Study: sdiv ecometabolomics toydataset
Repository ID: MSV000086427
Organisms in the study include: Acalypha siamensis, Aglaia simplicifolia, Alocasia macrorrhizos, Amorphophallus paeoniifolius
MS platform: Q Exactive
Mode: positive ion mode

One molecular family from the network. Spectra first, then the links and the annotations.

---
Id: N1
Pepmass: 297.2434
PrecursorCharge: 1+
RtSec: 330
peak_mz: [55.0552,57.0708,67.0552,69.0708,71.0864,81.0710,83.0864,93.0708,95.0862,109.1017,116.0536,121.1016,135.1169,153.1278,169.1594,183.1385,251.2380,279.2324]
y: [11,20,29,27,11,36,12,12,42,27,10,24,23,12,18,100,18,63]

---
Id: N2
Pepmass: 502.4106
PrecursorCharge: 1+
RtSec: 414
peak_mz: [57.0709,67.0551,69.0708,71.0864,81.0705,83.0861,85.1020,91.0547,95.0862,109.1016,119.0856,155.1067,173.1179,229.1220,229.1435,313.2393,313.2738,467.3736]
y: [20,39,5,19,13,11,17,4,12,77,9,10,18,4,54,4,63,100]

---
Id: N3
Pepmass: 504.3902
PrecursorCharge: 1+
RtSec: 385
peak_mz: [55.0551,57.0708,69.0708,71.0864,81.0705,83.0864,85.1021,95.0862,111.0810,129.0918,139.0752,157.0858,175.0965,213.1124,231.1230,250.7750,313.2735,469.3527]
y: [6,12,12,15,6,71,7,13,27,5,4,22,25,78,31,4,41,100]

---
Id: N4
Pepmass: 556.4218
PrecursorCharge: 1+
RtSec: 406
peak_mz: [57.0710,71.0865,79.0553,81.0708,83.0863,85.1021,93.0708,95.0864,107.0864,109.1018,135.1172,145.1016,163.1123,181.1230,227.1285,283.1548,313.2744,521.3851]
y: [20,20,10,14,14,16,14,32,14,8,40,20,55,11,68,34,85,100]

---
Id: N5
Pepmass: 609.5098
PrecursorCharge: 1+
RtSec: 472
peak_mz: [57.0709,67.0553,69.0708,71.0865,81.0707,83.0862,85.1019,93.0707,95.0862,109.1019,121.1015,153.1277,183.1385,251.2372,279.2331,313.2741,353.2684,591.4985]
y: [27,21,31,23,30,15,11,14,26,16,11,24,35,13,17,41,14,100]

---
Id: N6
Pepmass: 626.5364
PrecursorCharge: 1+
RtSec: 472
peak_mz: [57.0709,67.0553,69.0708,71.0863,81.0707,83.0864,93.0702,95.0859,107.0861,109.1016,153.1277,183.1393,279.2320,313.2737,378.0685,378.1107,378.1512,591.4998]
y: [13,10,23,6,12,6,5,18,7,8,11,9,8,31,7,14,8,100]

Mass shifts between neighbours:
N6 vs N5: delta m/z 17.0266, +H3N
N6 vs N2: delta m/z 124.1258, +C9H16
N5 vs N1: delta m/z 312.2664, +C19H36O3
N4 vs N2: delta m/z 54.0112, +C3H2O
N3 vs N2: delta m/z 1.9797, +O -CH2

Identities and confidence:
N6: Best ion formula, uncertain: C37H72NO6+.
N5: Fragment formulas: 591.4985 C37H67O5+, 313.2741 C19H37O3+, 183.1385 C11H19O2+, 81.0707 C6H9+, 69.0708 C5H9+, 57.0709 C4H9+. Likely formula C37H68O6 ([M+H]+, ion C37H69O6+).
N2: Assigned ions: 467.3736 C28H51O5+, 109.1016 C8H13+. Best ion formula, uncertain: C28H56NO6+.
N1: Peaks explained: 279.2324 C18H31O2+, 183.1385 C11H19O2+, 95.0862 C7H11+, 81.0710 C6H9+. The ion is C18H33O3+.
N4: Likely formula C31H54O7 ([M+NH4]+, ion C31H58NO7+). Class: Glycerolipids.
N3: Fragments: 469.3527 C27H49O6+, 313.2735 C19H37O3+, 213.1124 C11H17O4+, 83.0864 C6H11+. Likely formula C27H50O7 ([M+NH4]+, ion C27H54NO7+).
